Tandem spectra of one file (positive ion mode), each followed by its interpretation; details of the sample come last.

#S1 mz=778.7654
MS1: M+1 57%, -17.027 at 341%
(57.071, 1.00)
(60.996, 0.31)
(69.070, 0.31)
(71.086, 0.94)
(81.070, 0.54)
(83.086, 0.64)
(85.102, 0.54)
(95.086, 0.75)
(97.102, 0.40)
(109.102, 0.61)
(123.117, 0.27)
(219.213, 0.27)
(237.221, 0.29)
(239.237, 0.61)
Ion C50H100NO4+, likely [M+NH4]+ of C50H96O4; structure open. RT 14.6 min.
Peaks:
57.071 = C4H9+
69.070 = C5H9+
71.086 = C5H11+
81.070 = C6H9+
83.086 = C6H11+
85.102 = C6H13+
95.086 = C7H11+
97.102 = C7H13+
109.102 = C8H13+
123.117 = C9H15+
239.237 = C16H31O+

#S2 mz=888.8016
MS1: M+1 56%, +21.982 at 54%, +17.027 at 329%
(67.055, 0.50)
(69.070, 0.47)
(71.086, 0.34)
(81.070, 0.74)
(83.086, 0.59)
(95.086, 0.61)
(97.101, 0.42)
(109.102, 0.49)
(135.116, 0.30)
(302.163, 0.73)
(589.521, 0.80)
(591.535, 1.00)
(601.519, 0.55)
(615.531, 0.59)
[M+NH4]+ of TG 53:3, C56H102O6 (rule-based lipid annotation). RT 14.7 min.
Peaks:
67.055 = C5H7+
69.070 = C5H9+
71.086 = C5H11+
81.070 = C6H9+
83.086 = C6H11+
95.086 = C7H11+
97.101 = C7H13+
109.102 = C8H13+
589.521 = C38H69O4+
591.535 = C38H71O4+
601.519 = C39H69O4+

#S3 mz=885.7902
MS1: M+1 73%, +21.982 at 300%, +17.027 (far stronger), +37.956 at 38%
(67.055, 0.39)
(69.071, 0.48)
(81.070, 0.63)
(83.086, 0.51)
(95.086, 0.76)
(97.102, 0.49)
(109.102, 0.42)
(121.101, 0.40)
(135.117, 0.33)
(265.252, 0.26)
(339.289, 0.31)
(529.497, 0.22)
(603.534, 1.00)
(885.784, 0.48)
Ion C57H105O6+, likely [M+H]+ of C57H104O6; structure open. Likely class: Glycerolipids. RT 14.7 min.
Peaks:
67.055 = C5H7+
69.071 = C5H9+
81.070 = C6H9+
83.086 = C6H11+
95.086 = C7H11+
97.102 = C7H13+
109.102 = C8H13+
121.101 = C9H13+
135.117 = C10H15+
339.289 = C21H39O3+
529.497 = C36H65O2+
603.534 = C39H71O4+
885.784 = C57H105O6+ precursor

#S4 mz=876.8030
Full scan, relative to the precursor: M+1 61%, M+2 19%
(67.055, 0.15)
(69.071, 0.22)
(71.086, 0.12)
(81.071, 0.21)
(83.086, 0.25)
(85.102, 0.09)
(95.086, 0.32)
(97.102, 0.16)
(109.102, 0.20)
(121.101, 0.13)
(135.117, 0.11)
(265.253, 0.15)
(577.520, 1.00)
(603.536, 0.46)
Level 3: TG 52:2 | C55H102O6 | [M+NH4]+. RT 14.7 min.
Peaks:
67.055 = C5H7+
69.071 = C5H9+
71.086 = C5H11+
81.071 = C6H9+
83.086 = C6H11+
85.102 = C6H13+
95.086 = C7H11+
97.102 = C7H13+
109.102 = C8H13+
121.101 = C9H13+
135.117 = C10H15+
265.253 = C18H33O+
577.520 = C37H69O4+
603.536 = C39H71O4+

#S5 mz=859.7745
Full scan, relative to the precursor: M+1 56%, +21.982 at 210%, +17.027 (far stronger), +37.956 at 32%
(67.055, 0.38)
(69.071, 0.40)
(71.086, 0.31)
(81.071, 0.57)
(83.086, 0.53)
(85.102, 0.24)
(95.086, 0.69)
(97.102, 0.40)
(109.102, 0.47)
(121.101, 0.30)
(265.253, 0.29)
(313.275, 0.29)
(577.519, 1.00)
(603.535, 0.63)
Ion C55H103O6+, likely [M+H]+ of C55H102O6; structure open. Likely class: Glycerolipids. RT 14.7 min.
Peaks:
67.055 = C5H7+
69.071 = C5H9+
71.086 = C5H11+
81.071 = C6H9+
83.086 = C6H11+
85.102 = C6H13+
95.086 = C7H11+
97.102 = C7H13+
109.102 = C8H13+
121.101 = C9H13+
265.253 = C18H33O+
313.275 = C19H37O3+
577.519 = C37H69O4+
603.535 = C39H71O4+

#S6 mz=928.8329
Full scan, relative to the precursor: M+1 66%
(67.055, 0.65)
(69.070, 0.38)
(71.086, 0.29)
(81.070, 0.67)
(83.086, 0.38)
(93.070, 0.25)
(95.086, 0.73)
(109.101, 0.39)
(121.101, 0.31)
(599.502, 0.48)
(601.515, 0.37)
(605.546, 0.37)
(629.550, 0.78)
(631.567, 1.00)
Lipid: TG 56:4 (C59H106O6, [M+NH4]+). RT 14.8 min.
Peaks:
67.055 = C5H7+
69.070 = C5H9+
71.086 = C5H11+
81.070 = C6H9+
83.086 = C6H11+
93.070 = C7H9+
95.086 = C7H11+
109.101 = C8H13+
121.101 = C9H13+
629.550 = C41H73O4+
631.567 = C41H75O4+

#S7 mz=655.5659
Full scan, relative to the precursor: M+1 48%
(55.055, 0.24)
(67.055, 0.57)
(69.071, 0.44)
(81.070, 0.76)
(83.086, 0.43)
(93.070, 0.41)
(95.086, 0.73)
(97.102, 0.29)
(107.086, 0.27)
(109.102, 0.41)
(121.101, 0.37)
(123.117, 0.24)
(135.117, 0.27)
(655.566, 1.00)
Composition C43H75O4+; not identified further. Likely class: Glycerolipids. RT 14.8 min.
Peaks:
55.055 = C4H7+
67.055 = C5H7+
69.071 = C5H9+
81.070 = C6H9+
83.086 = C6H11+
93.070 = C7H9+
95.086 = C7H11+
97.102 = C7H13+
107.086 = C8H11+
109.102 = C8H13+
121.101 = C9H13+
123.117 = C9H15+
135.117 = C10H15+
655.566 = C43H75O4+ precursor

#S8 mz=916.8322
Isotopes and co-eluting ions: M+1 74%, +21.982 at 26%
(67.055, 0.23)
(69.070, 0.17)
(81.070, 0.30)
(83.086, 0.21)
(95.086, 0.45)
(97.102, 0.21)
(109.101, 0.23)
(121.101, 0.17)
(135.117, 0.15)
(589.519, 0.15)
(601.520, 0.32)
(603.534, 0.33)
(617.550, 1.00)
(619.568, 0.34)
Level 3: TG 55:3 | C58H106O6 | [M+NH4]+. Only the total of carbons and double bonds is known. RT 14.8 min.
Peaks:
67.055 = C5H7+
69.070 = C5H9+
81.070 = C6H9+
83.086 = C6H11+
95.086 = C7H11+
97.102 = C7H13+
109.101 = C8H13+
121.101 = C9H13+
135.117 = C10H15+
589.519 = C38H69O4+
601.520 = C39H69O4+
603.534 = C39H71O4+
617.550 = C40H73O4+
619.568 = C40H75O4+

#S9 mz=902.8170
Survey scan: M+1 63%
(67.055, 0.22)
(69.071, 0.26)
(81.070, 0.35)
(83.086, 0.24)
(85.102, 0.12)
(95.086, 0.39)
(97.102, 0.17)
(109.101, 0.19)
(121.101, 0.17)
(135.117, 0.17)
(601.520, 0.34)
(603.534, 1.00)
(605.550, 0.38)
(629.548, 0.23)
Lipid: TG 54:3 (C57H104O6, [M+NH4]+). Sum composition; the individual chains are not resolved. RT 14.8 min.
Peaks:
67.055 = C5H7+
69.071 = C5H9+
81.070 = C6H9+
83.086 = C6H11+
85.102 = C6H13+
95.086 = C7H11+
97.102 = C7H13+
109.101 = C8H13+
121.101 = C9H13+
135.117 = C10H15+
601.520 = C39H69O4+
603.534 = C39H71O4+
605.550 = C39H73O4+

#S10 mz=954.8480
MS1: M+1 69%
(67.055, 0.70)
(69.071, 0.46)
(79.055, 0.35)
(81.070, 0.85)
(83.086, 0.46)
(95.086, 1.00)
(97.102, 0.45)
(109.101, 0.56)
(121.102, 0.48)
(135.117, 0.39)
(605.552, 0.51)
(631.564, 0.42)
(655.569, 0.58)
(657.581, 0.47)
[M+NH4]+ of TG 58:5, C61H108O6 (rule-based lipid annotation). RT 14.8 min.
Peaks:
67.055 = C5H7+
69.071 = C5H9+
79.055 = C6H7+
81.070 = C6H9+
83.086 = C6H11+
95.086 = C7H11+
97.102 = C7H13+
109.101 = C8H13+
121.102 = C9H13+
135.117 = C10H15+
605.552 = C39H73O4+
655.569 = C43H75O4+
657.581 = C43H77O4+

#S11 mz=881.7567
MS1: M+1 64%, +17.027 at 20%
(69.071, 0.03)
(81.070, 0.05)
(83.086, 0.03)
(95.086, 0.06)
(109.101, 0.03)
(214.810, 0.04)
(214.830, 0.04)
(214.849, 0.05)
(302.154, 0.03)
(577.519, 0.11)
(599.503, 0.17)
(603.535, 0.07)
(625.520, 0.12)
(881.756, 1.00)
Ion C55H102NaO6+, likely [M+Na]+ of C55H102O6; structure open. Likely class: Glycerolipids. RT 14.8 min.
Peaks:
69.071 = C5H9+
81.070 = C6H9+
83.086 = C6H11+
95.086 = C7H11+
109.101 = C8H13+
625.520 = C39H70NaO4+
881.756 = C55H102NaO6+ precursor

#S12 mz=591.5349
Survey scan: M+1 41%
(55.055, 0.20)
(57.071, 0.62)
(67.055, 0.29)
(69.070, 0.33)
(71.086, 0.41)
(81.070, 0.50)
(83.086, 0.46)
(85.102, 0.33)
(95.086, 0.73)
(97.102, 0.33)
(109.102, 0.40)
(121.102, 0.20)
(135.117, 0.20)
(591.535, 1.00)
Composition C38H71O4+; not identified further. Likely class: Glycerolipids. RT 14.8 min.
Peaks:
55.055 = C4H7+
57.071 = C4H9+
67.055 = C5H7+
69.070 = C5H9+
71.086 = C5H11+
81.070 = C6H9+
83.086 = C6H11+
85.102 = C6H13+
95.086 = C7H11+
97.102 = C7H13+
109.102 = C8H13+
121.102 = C9H13+
135.117 = C10H15+
591.535 = C38H71O4+ precursor

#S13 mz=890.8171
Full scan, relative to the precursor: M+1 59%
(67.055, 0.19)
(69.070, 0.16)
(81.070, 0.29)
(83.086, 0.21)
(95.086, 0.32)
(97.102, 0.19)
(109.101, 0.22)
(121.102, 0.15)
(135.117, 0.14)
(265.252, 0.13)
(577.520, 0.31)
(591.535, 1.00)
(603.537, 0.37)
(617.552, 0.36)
[M+NH4]+ of TG 53:2, C56H104O6 (rule-based lipid annotation). RT 14.8 min.
Peaks:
67.055 = C5H7+
69.070 = C5H9+
81.070 = C6H9+
83.086 = C6H11+
95.086 = C7H11+
97.102 = C7H13+
109.101 = C8H13+
121.102 = C9H13+
135.117 = C10H15+
577.520 = C37H69O4+
591.535 = C38H71O4+
603.537 = C39H71O4+
617.552 = C40H73O4+

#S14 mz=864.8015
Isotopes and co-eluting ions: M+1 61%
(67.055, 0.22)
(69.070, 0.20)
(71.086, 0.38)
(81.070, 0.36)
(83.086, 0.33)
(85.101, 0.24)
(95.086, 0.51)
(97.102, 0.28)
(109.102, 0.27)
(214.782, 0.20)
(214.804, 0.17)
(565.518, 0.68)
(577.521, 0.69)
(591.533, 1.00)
Level 3: TG 51:1 | C54H102O6 | [M+NH4]+. RT 14.8 min.
Peaks:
67.055 = C5H7+
69.070 = C5H9+
71.086 = C5H11+
81.070 = C6H9+
83.086 = C6H11+
85.101 = C6H13+
95.086 = C7H11+
97.102 = C7H13+
109.102 = C8H13+
577.521 = C37H69O4+

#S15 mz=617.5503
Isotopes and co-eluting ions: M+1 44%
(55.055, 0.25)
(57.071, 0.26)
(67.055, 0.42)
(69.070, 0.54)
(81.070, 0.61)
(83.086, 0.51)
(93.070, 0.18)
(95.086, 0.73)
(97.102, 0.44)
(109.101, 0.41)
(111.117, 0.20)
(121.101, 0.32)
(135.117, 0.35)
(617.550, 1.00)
Composition C40H73O4+; not identified further. RT 14.8 min.
Peaks:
55.055 = C4H7+
57.071 = C4H9+
67.055 = C5H7+
69.070 = C5H9+
81.070 = C6H9+
83.086 = C6H11+
93.070 = C7H9+
95.086 = C7H11+
97.102 = C7H13+
109.101 = C8H13+
111.117 = C8H15+
121.101 = C9H13+
135.117 = C10H15+
617.550 = C40H73O4+ precursor

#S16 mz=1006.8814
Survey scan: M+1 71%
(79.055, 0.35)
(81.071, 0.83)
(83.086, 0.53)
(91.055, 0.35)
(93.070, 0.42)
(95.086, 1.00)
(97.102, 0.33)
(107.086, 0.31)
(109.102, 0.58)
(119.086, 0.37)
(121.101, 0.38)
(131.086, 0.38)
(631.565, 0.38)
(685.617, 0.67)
Composition C65H116NO6+; not identified further. Likely class: Glycerolipids. RT 14.9 min.
Peaks:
79.055 = C6H7+
81.071 = C6H9+
83.086 = C6H11+
91.055 = C7H7+
93.070 = C7H9+
95.086 = C7H11+
97.102 = C7H13+
107.086 = C8H11+
109.102 = C8H13+
119.086 = C9H11+
121.101 = C9H13+
131.086 = C10H11+
685.617 = C45H81O4+

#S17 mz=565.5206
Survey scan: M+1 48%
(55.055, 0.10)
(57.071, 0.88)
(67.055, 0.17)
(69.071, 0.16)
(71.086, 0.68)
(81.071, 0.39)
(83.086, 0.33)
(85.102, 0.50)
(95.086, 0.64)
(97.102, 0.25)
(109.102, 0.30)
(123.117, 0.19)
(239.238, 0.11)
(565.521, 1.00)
Composition C36H69O4+; not identified further. Likely class: Glycerolipids. RT 14.9 min.
Peaks:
55.055 = C4H7+
57.071 = C4H9+
67.055 = C5H7+
69.071 = C5H9+
71.086 = C5H11+
81.071 = C6H9+
83.086 = C6H11+
85.102 = C6H13+
95.086 = C7H11+
97.102 = C7H13+
109.102 = C8H13+
123.117 = C9H15+
239.238 = C16H31O+
565.521 = C36H69O4+ precursor

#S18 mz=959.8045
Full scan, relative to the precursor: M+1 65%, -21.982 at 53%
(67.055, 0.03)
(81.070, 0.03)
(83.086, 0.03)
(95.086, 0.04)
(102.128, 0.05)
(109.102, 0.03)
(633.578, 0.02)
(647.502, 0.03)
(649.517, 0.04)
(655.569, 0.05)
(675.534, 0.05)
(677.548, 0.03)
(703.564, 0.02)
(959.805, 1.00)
Tentative composition C61H108NaO6+. RT 14.9 min.
Peaks:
67.055 = C5H7+
81.070 = C6H9+
83.086 = C6H11+
95.086 = C7H11+
109.102 = C8H13+
647.502 = C41H68NaO4+
649.517 = C41H70NaO4+
675.534 = C43H72NaO4+
677.548 = C43H74NaO4+
703.564 = C45H76NaO4+
959.805 = C61H108NaO6+ precursor

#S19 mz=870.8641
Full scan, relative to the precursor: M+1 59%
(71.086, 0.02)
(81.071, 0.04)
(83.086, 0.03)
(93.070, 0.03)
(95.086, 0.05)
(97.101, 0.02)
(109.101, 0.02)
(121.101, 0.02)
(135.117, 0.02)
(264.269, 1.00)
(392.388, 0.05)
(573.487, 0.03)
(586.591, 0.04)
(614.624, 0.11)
Ion C58H112NO3+, likely [M+H]+ of C58H111NO3; structure open. RT 14.9 min.
Peaks:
95.086 = C7H11+
264.269 = C18H34N+
614.624 = C42H80NO+

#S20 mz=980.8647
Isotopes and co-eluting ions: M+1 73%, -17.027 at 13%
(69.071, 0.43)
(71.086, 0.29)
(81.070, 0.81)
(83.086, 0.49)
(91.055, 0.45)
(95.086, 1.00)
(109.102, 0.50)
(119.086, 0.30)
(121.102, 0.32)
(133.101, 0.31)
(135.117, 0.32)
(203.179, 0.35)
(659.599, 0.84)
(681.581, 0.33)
Level 3: TG 60:6 | C63H110O6 | [M+NH4]+. Only the total of carbons and double bonds is known. RT 14.9 min.
Peaks:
69.071 = C5H9+
71.086 = C5H11+
81.070 = C6H9+
83.086 = C6H11+
91.055 = C7H7+
95.086 = C7H11+
109.102 = C8H13+
119.086 = C9H11+
121.102 = C9H13+
133.101 = C10H13+
135.117 = C10H15+
203.179 = C15H23+
659.599 = C43H79O4+

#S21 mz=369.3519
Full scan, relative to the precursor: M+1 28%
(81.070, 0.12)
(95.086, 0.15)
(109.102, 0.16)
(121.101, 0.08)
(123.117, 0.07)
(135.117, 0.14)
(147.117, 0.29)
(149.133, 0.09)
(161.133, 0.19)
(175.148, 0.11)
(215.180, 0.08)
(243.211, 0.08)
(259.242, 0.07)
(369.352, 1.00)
Composition C27H45+; not identified further. Likely class: Steroids and steroid derivatives. RT 14.9 min.
Peaks:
81.070 = C6H9+
95.086 = C7H11+
109.102 = C8H13+
121.101 = C9H13+
123.117 = C9H15+
135.117 = C10H15+
147.117 = C11H15+
149.133 = C11H17+
161.133 = C12H17+
175.148 = C13H19+
215.180 = C16H23+
243.211 = C18H27+
259.242 = C19H31+
369.352 = C27H45+ precursor

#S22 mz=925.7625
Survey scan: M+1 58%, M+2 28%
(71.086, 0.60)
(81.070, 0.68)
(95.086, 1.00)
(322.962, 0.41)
Tentative composition C57H106KO6+. RT 15.0 min.
Peaks:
71.086 = C5H11+
81.070 = C6H9+
95.086 = C7H11+

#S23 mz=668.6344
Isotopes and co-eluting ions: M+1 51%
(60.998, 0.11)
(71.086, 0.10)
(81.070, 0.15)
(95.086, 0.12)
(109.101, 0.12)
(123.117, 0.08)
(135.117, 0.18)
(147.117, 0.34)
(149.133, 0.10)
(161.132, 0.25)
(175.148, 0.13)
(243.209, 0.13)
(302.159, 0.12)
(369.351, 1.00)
Fragments are those of a cholesteryl ester. Mass fits CE 18:1, C45H78O2, as [M+NH4]+. RT 15.0 min.
Peaks:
71.086 = C5H11+
81.070 = C6H9+
95.086 = C7H11+
109.101 = C8H13+
123.117 = C9H15+
135.117 = C10H15+
147.117 = C11H15+
149.133 = C11H17+
161.132 = C12H17+
175.148 = C13H19+
369.351 = C27H45+

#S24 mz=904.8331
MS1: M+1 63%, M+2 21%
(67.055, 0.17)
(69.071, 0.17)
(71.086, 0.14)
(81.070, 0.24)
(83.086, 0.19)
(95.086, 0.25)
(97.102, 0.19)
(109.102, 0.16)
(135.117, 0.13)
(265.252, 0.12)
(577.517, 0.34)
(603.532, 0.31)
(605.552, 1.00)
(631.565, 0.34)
[M+NH4]+ of TG 54:2, C57H106O6 (rule-based lipid annotation). Sum composition; the individual chains are not resolved. RT 15.0 min.
Peaks:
67.055 = C5H7+
69.071 = C5H9+
71.086 = C5H11+
81.070 = C6H9+
83.086 = C6H11+
95.086 = C7H11+
97.102 = C7H13+
109.102 = C8H13+
135.117 = C10H15+
605.552 = C39H73O4+

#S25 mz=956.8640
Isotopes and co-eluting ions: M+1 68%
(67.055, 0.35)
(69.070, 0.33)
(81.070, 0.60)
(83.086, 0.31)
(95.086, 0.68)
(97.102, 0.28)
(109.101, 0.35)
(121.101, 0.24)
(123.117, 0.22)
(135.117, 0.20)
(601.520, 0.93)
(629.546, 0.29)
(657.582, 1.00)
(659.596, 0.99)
Level 3: TG 58:4 | C61H110O6 | [M+NH4]+. RT 15.0 min.
Peaks:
67.055 = C5H7+
69.070 = C5H9+
81.070 = C6H9+
83.086 = C6H11+
95.086 = C7H11+
97.102 = C7H13+
109.101 = C8H13+
121.101 = C9H13+
123.117 = C9H15+
135.117 = C10H15+
601.520 = C39H69O4+
657.582 = C43H77O4+

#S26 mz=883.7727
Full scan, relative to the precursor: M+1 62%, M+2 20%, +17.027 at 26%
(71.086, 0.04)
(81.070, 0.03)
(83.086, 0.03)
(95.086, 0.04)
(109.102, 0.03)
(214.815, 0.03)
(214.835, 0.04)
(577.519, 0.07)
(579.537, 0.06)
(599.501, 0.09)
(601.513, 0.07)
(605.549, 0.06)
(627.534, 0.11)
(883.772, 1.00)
Ion C55H104NaO6+, likely [M+Na]+ of C55H104O6; structure open. Likely class: Glycerolipids. RT 15.0 min.
Peaks:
71.086 = C5H11+
81.070 = C6H9+
83.086 = C6H11+
95.086 = C7H11+
109.102 = C8H13+
599.501 = C37H68NaO4+
605.549 = C37H74NaO4+
627.534 = C39H72NaO4+
883.772 = C55H104NaO6+ precursor

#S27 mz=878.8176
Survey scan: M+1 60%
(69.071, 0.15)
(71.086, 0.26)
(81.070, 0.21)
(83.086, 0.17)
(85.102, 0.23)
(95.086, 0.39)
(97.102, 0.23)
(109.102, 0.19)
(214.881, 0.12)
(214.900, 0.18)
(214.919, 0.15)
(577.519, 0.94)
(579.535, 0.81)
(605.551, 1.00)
Level 3: TG 52:1 | C55H104O6 | [M+NH4]+. RT 15.1 min.
Peaks:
69.071 = C5H9+
71.086 = C5H11+
81.070 = C6H9+
83.086 = C6H11+
85.102 = C6H13+
95.086 = C7H11+
97.102 = C7H13+
109.102 = C8H13+
577.519 = C37H69O4+
579.535 = C37H71O4+
605.551 = C39H73O4+

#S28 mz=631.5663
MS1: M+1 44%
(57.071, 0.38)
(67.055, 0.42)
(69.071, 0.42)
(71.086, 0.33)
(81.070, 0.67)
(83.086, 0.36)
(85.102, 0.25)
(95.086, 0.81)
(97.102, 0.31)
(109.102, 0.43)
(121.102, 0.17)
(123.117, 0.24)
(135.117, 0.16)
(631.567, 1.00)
Composition C41H75O4+; not identified further. Likely class: Glycerolipids. RT 15.1 min.
Peaks:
57.071 = C4H9+
67.055 = C5H7+
69.071 = C5H9+
71.086 = C5H11+
81.070 = C6H9+
83.086 = C6H11+
85.102 = C6H13+
95.086 = C7H11+
97.102 = C7H13+
109.102 = C8H13+
121.102 = C9H13+
123.117 = C9H15+
135.117 = C10H15+
631.567 = C41H75O4+ precursor

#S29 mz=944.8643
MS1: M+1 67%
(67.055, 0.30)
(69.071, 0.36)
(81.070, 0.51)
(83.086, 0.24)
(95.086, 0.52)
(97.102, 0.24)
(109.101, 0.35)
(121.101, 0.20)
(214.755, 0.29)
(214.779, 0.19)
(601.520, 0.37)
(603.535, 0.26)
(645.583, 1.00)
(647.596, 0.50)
Composition C60H114NO6+; not identified further. Likely class: Glycerolipids. RT 15.1 min.
Peaks:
67.055 = C5H7+
69.071 = C5H9+
81.070 = C6H9+
83.086 = C6H11+
95.086 = C7H11+
97.102 = C7H13+
109.101 = C8H13+
121.101 = C9H13+
601.520 = C39H69O4+
603.535 = C39H71O4+
645.583 = C42H77O4+

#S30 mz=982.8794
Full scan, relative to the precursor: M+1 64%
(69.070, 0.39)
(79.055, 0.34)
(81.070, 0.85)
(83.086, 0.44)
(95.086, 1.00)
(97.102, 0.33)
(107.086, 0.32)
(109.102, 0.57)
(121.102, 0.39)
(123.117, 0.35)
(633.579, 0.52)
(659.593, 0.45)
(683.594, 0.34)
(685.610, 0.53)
[M+NH4]+ of TG 60:5, C63H112O6 (rule-based lipid annotation). RT 15.1 min.
Peaks:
69.070 = C5H9+
79.055 = C6H7+
81.070 = C6H9+
83.086 = C6H11+
95.086 = C7H11+
97.102 = C7H13+
107.086 = C8H11+
109.102 = C8H13+
121.102 = C9H13+
123.117 = C9H15+

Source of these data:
Sample origin: Mus musculus
Instrument: Thermo Q Exactive HF-X Orbitrap
Preparation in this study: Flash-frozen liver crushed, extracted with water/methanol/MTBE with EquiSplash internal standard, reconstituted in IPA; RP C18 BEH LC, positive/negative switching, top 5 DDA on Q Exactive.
Sample: material: liver; method: reversed phase C18 lipidomics, positive/negative switching; genotype: wild type; strain: C57BL/6J; extract: water/methanol/MTBE liquid-liquid partition
Title: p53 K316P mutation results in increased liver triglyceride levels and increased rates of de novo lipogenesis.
